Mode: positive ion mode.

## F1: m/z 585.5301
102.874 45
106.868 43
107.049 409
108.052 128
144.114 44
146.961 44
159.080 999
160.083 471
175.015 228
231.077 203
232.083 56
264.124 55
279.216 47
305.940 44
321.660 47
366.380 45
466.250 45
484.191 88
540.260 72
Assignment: Ion formula C36H70N2NaO2+; adduct and structure open. Another ion of the same compound would help confirm this. Estimated probability 0.97. tR 24.0 min.
Assigned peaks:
  159.080 C11H11O+
  107.049 C7H7O+

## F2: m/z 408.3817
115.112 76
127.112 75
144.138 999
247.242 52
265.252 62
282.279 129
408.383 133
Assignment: Ion formula C26H50NO2+; adduct and structure open. Estimated probability 0.92. tR 34.0 min.
Assigned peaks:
  408.383 C26H50NO2+ precursor
  282.279 C18H36NO+
  265.252 C18H33O+
  247.242 C18H31+
  144.138 C8H18NO+
  127.112 C8H15O+
  115.112 C7H15O+

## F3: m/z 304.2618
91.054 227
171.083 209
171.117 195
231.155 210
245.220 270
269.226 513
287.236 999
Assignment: Ion formula C20H34NO+; adduct and structure open. Estimated probability 0.99. tR 20.8 min.
Assigned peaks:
  287.236 C20H31O+ (loss of NH3)
  269.226 C20H29+ (loss of H2O + NH3)
  91.054 C7H7+

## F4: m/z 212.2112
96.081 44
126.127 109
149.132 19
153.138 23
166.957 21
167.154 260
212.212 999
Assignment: Likely formula C12H25N3 ([M+H]+, ion C12H26N3+). Estimated probability 0.94. tR 0.4 min.
Assigned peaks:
  212.212 C12H26N3+ precursor
  167.154 C10H19N2+ (loss of C2H7N)
  153.138 C9H17N2+ (loss of C3H9N)
  126.127 C8H16N+ (loss of C4H10N2)
  96.081 C6H10N+

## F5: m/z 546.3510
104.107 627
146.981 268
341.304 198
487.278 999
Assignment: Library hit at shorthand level: LPC 18:0 | C26H54NO7P | [M+Na]+. tR 22.8 min.
Assigned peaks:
  487.278 C23H45NaO7P+ (loss of C3H9N)
  341.304 C21H41O3+
  146.981 C2H5NaO4P+
  104.107 C5H14NO+

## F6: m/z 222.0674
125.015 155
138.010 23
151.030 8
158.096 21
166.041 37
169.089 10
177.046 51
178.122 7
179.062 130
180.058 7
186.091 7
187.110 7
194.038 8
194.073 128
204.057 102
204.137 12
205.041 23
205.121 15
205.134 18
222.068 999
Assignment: Ion formula C12H13ClNO+; adduct and structure open. Estimated probability 0.98. tR 4.2 min.
Assigned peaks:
  222.068 C12H13ClNO+ precursor
  205.041 C12H10ClO+ (loss of NH3)
  204.057 C12H11ClN+ (loss of H2O)
  194.073 C11H13ClN+ (loss of CO)
  186.091 C12H12NO+ (loss of HCl)
  180.058 C10H11ClN+ (loss of C2H2O)
  179.062 C11H12Cl+ (loss of HNCO)
  177.046 C11H10Cl+ (loss of CH3NO)
  166.041 C9H9ClN+ (loss of C3H4O)
  158.096 C11H12N+ (loss of CHClO)
  151.030 C9H8Cl+ (loss of C3H5NO)
  138.010 C7H5ClN+ (loss of C5H8O)
  125.015 C7H6Cl+ (loss of C5H7NO)

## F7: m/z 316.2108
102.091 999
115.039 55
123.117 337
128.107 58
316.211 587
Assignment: Likely formula C16H29NO5 ([M+H]+, ion C16H30NO5+). Estimated probability 0.90. tR 4.5 min.
Assigned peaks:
  316.211 C16H30NO5+ precursor
  128.107 C7H14NO+
  123.117 C9H15+
  115.039 C5H7O3+
  102.091 C5H12NO+
Possible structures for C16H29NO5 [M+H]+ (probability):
  COC(=O)CCC(=O)OCCN1C(C)(C)CC(O)CC1(C)C (0.11)
  CC1(C)CC(OC(=O)CCCC(=O)O)CC(C)(C)N1CCO (in silico) (0.03)
  COC(=O)CCC(=O)OC1CC(C)(C)N(CCO)C(C)(C)C1 (in silico) (0.03)
  none of these (0.83)

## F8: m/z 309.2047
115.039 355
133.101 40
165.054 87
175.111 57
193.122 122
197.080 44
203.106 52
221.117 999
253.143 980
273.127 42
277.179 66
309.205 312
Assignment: Ion formula C18H29O4+; adduct and structure open. Estimated probability 0.99. tR 10.8 min.
Assigned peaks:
  309.205 C18H29O4+ precursor
  277.179 C17H25O3+ (loss of CH4O)
  253.143 C14H21O4+ (loss of C4H8)
  221.117 C13H17O3+ (loss of C5H12O)
  197.080 C10H13O4+
  193.122 C12H17O2+
  175.111 C12H15O+
  165.054 C9H9O3+
  133.101 C10H13+
  115.039 C5H7O3+

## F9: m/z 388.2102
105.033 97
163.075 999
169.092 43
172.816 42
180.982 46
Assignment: Ion formula C22H30NO5+; adduct and structure open. Estimated probability 0.90. tR 11.7 min.
Assigned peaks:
  163.075 C10H11O2+
  105.033 C7H5O+

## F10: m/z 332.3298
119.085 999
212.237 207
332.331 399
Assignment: Ion formula C23H42N+; adduct and structure open. Class: Benzene and substituted derivatives. Estimated probability 1.00. tR 14.6 min.
Assigned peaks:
  332.331 C23H42N+ precursor
  212.237 C14H30N+
  119.085 C9H11+

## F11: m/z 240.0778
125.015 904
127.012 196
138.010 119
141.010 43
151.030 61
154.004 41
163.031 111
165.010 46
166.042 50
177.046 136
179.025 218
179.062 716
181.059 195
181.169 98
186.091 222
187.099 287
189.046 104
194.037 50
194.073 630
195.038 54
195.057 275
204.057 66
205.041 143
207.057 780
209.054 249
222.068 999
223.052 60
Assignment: Ion formula C12H15ClNO2+; adduct and structure open. Estimated probability 1.00. tR 5.7 min.
Assigned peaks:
  223.052 C12H12ClO2+ (loss of NH3)
  222.068 C12H13ClNO+ (loss of H2O)
  205.041 C12H10ClO+ (loss of H2O + NH3)
  204.057 C12H11ClN+ (loss of 2 H2O)
  195.057 C11H12ClO+ (loss of CH3NO)
  194.073 C11H13ClN+ (loss of CH2O2)
  187.099 C12H13NO+•
  186.091 C12H12NO+ (loss of H3ClO)
  179.062 C11H12Cl+ (loss of CH3NO2)
  179.025 C10H8ClO+ (loss of C2H7NO)
  177.046 C11H10Cl+ (loss of CH5NO2)
  166.042 C9H9ClN+ (loss of C3H6O2)
  165.010 C9H6ClO+ (loss of C3H9NO)
  163.031 C10H8Cl+ (loss of C2H7NO2)
  151.030 C9H8Cl+ (loss of C3H7NO2)
  141.010 C7H6ClO+ (loss of C5H9NO)
  138.010 C7H5ClN+
  125.015 C7H6Cl+

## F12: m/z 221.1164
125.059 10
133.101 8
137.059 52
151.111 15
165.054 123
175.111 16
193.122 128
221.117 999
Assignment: Ion formula C13H17O3+; adduct and structure open. Estimated probability 1.00. tR 10.5 min.
Assigned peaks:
  221.117 C13H17O3+ precursor
  193.122 C12H17O2+ (loss of CO)
  175.111 C12H15O+ (loss of CH2O2)
  165.054 C9H9O3+ (loss of C4H8)
  151.111 C10H15O+ (loss of C3H2O2)
  137.059 C8H9O2+ (loss of C5H8O)
  133.101 C10H13+ (loss of C3H4O3)
  125.059 C7H9O2+ (loss of C6H8O)

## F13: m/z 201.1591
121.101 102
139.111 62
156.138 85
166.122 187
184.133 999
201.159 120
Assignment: Ion formula C10H21N2O2+; adduct and structure open. Estimated probability 1.00. tR 2.9 min.
Assigned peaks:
  201.159 C10H21N2O2+ precursor
  184.133 C10H18NO2+ (loss of NH3)
  166.122 C10H16NO+ (loss of H2O + NH3)
  156.138 C9H18NO+ (loss of CH3NO)
  139.111 C9H15O+ (loss of CH6N2O)
  121.101 C9H13+ (loss of CH8N2O2)

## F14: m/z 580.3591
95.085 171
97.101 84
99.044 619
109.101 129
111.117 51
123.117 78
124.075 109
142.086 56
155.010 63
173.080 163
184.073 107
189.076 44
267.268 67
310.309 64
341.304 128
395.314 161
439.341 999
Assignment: Ion formula C28H55NO9P+; adduct and structure open. Estimated probability 0.99. tR 23.9 min.
Assigned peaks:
  439.341 C26H47O5+
  395.314 C24H43O4+
  341.304 C21H41O3+
  310.309 C20H40NO+
  267.268 C18H35O+
  189.076 C8H13O5+
  184.073 C5H15NO4P+
  173.080 C8H13O4+
  155.010 C3H8O5P+
  142.086 C7H12NO2+
  124.075 C7H10NO+
  123.117 C9H15+
  111.117 C8H15+
  109.101 C8H13+
  99.044 C5H7O2+
  97.101 C7H13+
  95.085 C7H11+

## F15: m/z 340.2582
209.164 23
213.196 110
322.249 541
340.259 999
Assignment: Likely formula C18H33N3O3 ([M+H]+, ion C18H34N3O3+). Estimated probability 0.96. tR 3.9 min.
Assigned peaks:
  340.259 C18H34N3O3+ precursor
  322.249 C18H32N3O2+ (loss of H2O)
  213.196 C12H25N2O+
  209.164 C12H21N2O+
Possible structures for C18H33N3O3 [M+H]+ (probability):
  O=C1CCCCCNC(=O)CCCCC(=O)NCCCCCCN1 (in silico) (0.18)
  O=C1CCCCCNC(=O)CCCCCNC(=O)CCCCCN1 (0.16)
  none of these (0.66)

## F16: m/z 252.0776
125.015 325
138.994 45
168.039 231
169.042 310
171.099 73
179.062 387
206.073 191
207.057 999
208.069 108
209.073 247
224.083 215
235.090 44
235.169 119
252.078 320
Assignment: Likely formula C13H14ClNO2 ([M+H]+, ion C13H15ClNO2+). Estimated probability 0.85. tR 6.0 min.
Assigned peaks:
  252.078 C13H15ClNO2+ precursor
  224.083 C12H15ClNO+ (loss of CO)
  209.073 C12H14ClO+ (loss of HNCO)
  207.057 C12H12ClO+ (loss of CH3NO)
  206.073 C12H13ClN+ (loss of CH2O2)
  179.062 C11H12Cl+ (loss of C2H3NO2)
  169.042 C9H10ClO+ (loss of C4H5NO)
  138.994 C7H4ClO+
  125.015 C7H6Cl+
Possible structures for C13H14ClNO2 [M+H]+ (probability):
  N-[(1S)-1-(2-chlorophenyl)-2-oxocyclohexyl]formamide, O=CNC1(c2ccccc2Cl)CCCCC1=O (in silico) (0.20)
  none of these (0.80)

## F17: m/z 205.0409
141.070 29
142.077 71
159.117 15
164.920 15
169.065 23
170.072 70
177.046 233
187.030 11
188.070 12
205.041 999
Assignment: Ion formula C12H10ClO+; adduct and structure open. Estimated probability 0.99. tR 4.2 min.
Assigned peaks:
  205.041 C12H10ClO+ precursor
  187.030 C12H8Cl+ (loss of H2O)
  177.046 C11H10Cl+ (loss of CO)
  170.072 C12H10O+•
  169.065 C12H9O+ (loss of HCl)
  142.077 C11H10+•
  141.070 C11H9+ (loss of CHClO)
Possible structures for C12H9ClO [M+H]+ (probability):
  Clc1ccccc1C=Cc1ccco1 (in silico) (0.06)
  2-[(E)-2-(4-chlorophenyl)ethenyl]furan, Clc1ccc(C=Cc2ccco2)cc1 (0.05)
  none of these (0.89)

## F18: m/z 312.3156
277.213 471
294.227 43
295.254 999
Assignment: Unknown. tR 29.6 min.

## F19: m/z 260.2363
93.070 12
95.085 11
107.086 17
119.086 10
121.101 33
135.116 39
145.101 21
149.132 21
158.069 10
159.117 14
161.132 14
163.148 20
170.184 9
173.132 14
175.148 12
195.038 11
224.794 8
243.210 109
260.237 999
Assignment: Ion formula C18H30N+; adduct and structure open. Estimated probability 0.94. tR 10.8 min.
Assigned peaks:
  260.237 C18H30N+ precursor
  243.210 C18H27+ (loss of NH3)
  175.148 C13H19+ (loss of C5H11N)
  173.132 C13H17+ (loss of C5H13N)
  163.148 C12H19+ (loss of C6H11N)
  161.132 C12H17+ (loss of C6H13N)
  159.117 C12H15+
  149.132 C11H17+
  145.101 C11H13+
  135.116 C10H15+
  121.101 C9H13+
  119.086 C9H11+
  107.086 C8H11+
  95.085 C7H11+
  93.070 C7H9+

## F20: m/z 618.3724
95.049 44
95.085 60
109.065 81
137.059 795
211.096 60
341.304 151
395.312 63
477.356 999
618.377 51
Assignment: Ion formula C31H57NO9P+; adduct and structure open. Estimated probability 0.96. tR 23.5 min.
Assigned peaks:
  618.377 C31H57NO9P+ precursor
  477.356 C29H49O5+
  341.304 C21H41O3+
  211.096 C11H15O4+
  137.059 C8H9O2+
  109.065 C7H9O+
  95.085 C7H11+
  95.049 C6H7O+

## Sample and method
Species: Mus musculus
Mass spectrometer: LTQ Orbitrap Velos
Study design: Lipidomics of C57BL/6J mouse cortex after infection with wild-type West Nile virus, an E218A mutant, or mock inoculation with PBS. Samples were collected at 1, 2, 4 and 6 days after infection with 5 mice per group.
Material: brain cortex
Method: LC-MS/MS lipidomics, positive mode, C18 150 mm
Extract: MPLEx chloroform/methanol, lipid phase
Treatment: wild-type West Nile virus
Time: 2 days
Strain: C57BL/6J
Study: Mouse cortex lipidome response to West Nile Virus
